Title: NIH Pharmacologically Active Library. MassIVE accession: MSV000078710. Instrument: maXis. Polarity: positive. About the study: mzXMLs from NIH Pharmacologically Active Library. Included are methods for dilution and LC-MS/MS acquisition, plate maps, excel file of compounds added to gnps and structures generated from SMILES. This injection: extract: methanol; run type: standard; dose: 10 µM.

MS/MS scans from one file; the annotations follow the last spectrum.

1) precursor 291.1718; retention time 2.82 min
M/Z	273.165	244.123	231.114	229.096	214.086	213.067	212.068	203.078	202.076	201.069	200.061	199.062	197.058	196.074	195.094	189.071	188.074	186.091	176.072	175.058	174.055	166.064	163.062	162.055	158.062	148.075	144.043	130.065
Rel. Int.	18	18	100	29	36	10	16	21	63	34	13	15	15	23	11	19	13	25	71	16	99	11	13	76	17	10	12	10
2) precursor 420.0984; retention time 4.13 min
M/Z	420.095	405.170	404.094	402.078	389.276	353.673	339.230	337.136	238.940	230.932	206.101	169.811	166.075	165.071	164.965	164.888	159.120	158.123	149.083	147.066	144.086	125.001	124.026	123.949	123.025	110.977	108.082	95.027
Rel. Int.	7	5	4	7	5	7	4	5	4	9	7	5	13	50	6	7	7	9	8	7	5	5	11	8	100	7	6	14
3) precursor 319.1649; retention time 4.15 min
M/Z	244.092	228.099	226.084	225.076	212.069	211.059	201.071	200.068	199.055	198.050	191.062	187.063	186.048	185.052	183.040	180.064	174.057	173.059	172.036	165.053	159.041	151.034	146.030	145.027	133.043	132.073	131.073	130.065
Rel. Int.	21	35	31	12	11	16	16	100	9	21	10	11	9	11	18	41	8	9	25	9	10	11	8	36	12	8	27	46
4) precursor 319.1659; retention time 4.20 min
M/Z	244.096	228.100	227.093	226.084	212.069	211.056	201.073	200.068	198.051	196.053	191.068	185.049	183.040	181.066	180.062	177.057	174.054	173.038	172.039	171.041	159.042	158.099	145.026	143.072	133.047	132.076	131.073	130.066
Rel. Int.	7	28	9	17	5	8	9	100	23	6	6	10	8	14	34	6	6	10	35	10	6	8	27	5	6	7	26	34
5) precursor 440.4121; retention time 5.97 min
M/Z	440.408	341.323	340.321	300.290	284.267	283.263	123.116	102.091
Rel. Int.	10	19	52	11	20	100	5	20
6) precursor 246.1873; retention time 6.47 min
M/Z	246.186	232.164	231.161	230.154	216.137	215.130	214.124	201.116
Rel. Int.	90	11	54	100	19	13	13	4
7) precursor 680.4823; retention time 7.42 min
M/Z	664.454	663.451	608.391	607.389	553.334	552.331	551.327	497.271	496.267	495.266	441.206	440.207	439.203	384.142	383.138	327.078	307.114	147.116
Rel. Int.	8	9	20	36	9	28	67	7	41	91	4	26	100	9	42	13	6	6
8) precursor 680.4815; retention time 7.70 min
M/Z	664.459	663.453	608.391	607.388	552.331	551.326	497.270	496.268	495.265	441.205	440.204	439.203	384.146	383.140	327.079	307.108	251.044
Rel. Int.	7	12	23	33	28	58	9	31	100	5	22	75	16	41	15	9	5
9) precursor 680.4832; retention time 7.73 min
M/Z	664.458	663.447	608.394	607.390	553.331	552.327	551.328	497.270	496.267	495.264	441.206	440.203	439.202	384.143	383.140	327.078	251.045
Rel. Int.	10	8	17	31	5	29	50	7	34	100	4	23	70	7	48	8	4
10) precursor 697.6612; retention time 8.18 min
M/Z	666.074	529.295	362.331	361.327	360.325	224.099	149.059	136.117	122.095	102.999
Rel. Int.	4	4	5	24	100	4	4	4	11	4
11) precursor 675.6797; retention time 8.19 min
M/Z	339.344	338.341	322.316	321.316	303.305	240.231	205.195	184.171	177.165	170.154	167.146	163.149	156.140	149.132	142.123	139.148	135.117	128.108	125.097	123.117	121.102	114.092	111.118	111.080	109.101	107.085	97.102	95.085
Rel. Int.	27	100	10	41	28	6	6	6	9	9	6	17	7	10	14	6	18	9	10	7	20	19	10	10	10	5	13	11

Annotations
1 (291.1718): [M+H]+ of C16H22N2O3: Procaterol, CCC(NC(C)C)C(O)c1ccc(O)c2nc(O)ccc12, or an isomer much like it.
Peak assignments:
  m/z 231.114 C13H15N2O2+ (C3H8O lost)
  m/z 229.096 C13H13N2O2+ (C3H10O lost)
  m/z 214.086 C13H12NO2+ (C3H11NO lost)
  m/z 196.074 C13H10NO+ (C3H13NO2 lost)
  m/z 186.091 C12H12NO+
  m/z 174.055 C10H8NO2+
  m/z 162.055 C9H8NO2+
  m/z 148.075 C9H10NO+
  m/z 144.043 C9H6NO+
  m/z 130.065 C9H8N+
2 (420.0984): Ion formula C21H24BrFNO2+; adduct and structure open.
Peak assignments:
  m/z 420.095 C21H24BrFNO2+ (precursor)
  m/z 123.025 C7H4FO+
  m/z 95.027 C6H4F+
3 (319.1649): Fluvoxamine, COCCCCC(=NOCCN)c1ccc(C(F)(F)F)cc1; C15H21F3N2O2, [M+H]+. No standard was run.
Peak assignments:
  m/z 244.092 C12H13F3NO+ (C3H9NO lost)
  m/z 228.099 C12H13F3N+ (C3H9NO2 lost)
  m/z 226.084 C12H11F3N+ (C3H11NO2 lost)
  m/z 200.068 C10H9F3N+
  m/z 191.062 C7H9F2N2O2+
  m/z 180.064 C7H9F3NO+
  m/z 173.059 C11H9O2+
  m/z 172.036 C8H5F3N+
  m/z 165.053 C7H8F3O+
  m/z 159.041 C8H6F3+
  m/z 151.034 C9H5F2+
  m/z 133.043 C9H6F+
Structure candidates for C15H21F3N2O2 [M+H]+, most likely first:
  Fluvoxamine, COCCCCC(=NOCCN)c1ccc(C(F)(F)F)cc1 (0.96)
  none of these (0.04)
4 (319.1659): Fluvoxamine, COCCCCC(=NOCCN)c1ccc(C(F)(F)F)cc1; C15H21F3N2O2, [M+H]+. No standard was run.
Peak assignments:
  m/z 244.096 C12H13F3NO+ (C3H9NO lost)
  m/z 228.100 C12H13F3N+ (C3H9NO2 lost)
  m/z 226.084 C12H11F3N+ (C3H11NO2 lost)
  m/z 200.068 C10H9F3N+
  m/z 180.062 C7H9F3NO+
  m/z 171.041 C9H6F3+
  m/z 158.099 C8H13FNO+
  m/z 133.047 C6H7F2O+
Structure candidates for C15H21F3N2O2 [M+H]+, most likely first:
  Fluvoxamine, COCCCCC(=NOCCN)c1ccc(C(F)(F)F)cc1 (0.97)
  none of these (0.03)
5 (440.4121): Ion C27H54NO3+, likely [M+H]+ of C27H53NO3; structure open. Likely class: Fatty Acyls.
Peak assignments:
  m/z 440.408 C27H54NO3+ (precursor)
  m/z 340.321 C21H42NO2+
  m/z 300.290 C18H38NO2+
  m/z 283.263 C18H35O2+
  m/z 123.116 C9H15+
  m/z 102.091 C5H12NO+
Structure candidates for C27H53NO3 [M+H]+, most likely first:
  CCCCCCCCCCCCCCCC(=O)OCCN1C(C)(C)CC(O)CC1(C)C (in silico) (0.21)
  none of these (0.79)
6 (246.1873): Ion C16H24NO+, likely [M+H]+ of C16H23NO; structure open.
Peak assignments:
  m/z 246.186 C16H24NO+ (precursor)
  m/z 230.154 C15H20NO+ (CH4 lost)
  m/z 216.137 C14H18NO+ (C2H6 lost)
Structure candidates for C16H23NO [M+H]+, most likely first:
  5,7-ditert-butyl-2-methyl-1,3-benzoxazole, Cc1nc2cc(C(C)(C)C)cc(C(C)(C)C)c2o1 (0.33)
  6,8-ditert-butyl-2H-pyrano[2,3-c]pyridine, CC(C)(C)c1cc2c(c(C(C)(C)C)n1)OCC=C2 (0.04)
  none of these (0.63)
7 (680.4823): Ion formula C42H67NO4P+; adduct and structure open.
Peak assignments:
  m/z 664.454 C41H63NO4P+ (CH4 lost)
  m/z 663.451 C42H64O4P+ (NH3 lost)
  m/z 608.391 C37H55NO4P+ (C5H12 lost)
  m/z 607.389 C38H56O4P+ (C4H11N lost)
  m/z 551.327 C34H48O4P+
  m/z 495.266 C30H40O4P+
  m/z 439.203 C26H32O4P+
  m/z 383.138 C22H24O4P+
  m/z 307.114 C23H15O+
  m/z 147.116 C11H15+
8 (680.4815): Ion formula C42H67NO4P+; adduct and structure open. Likely class: Organic phosphoric acids and derivatives.
Peak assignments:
  m/z 663.453 C42H64O4P+ (NH3 lost)
  m/z 608.391 C37H55NO4P+ (C5H12 lost)
  m/z 607.388 C38H56O4P+ (C4H11N lost)
  m/z 551.326 C34H48O4P+
  m/z 495.265 C30H40O4P+
  m/z 439.203 C26H32O4P+
  m/z 383.140 C22H24O4P+
  m/z 251.044 C12H12O4P+
9 (680.4832): Ion formula C42H67NO4P+; adduct and structure open. Likely class: Organic phosphoric acids and derivatives.
Peak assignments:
  m/z 663.447 C42H64O4P+ (NH3 lost)
  m/z 607.390 C38H56O4P+ (C4H11N lost)
  m/z 552.327 C33H47NO4P+
  m/z 551.328 C34H48O4P+
  m/z 495.264 C30H40O4P+
  m/z 439.202 C26H32O4P+
  m/z 383.140 C22H24O4P+
  m/z 251.045 C12H12O4P+
10 (697.6612): Ion formula C44H86N2NaO2+; adduct and structure open. Another ion of the same compound would help confirm this.
11 (675.6797): Ion formula C44H87N2O2+; adduct and structure open.
Peak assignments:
  m/z 338.341 C22H44NO+
  m/z 321.316 C22H41O+
  m/z 303.305 C22H39+
  m/z 240.231 C15H30NO+
  m/z 205.195 C15H25+
  m/z 184.171 C11H22NO+
  m/z 177.165 C13H21+
  m/z 170.154 C10H20NO+
  m/z 163.149 C12H19+
  m/z 149.132 C11H17+
  m/z 142.123 C8H16NO+
  m/z 139.148 C10H19+
  m/z 135.117 C10H15+
  m/z 128.108 C7H14NO+
  m/z 125.097 C8H13O+
  m/z 123.117 C9H15+
  m/z 121.102 C9H13+
  m/z 114.092 C6H12NO+
  m/z 111.118 C8H15+
  m/z 111.080 C7H11O+
  m/z 109.101 C8H13+
  m/z 107.085 C8H11+
  m/z 97.102 C7H13+
  m/z 95.085 C7H11+
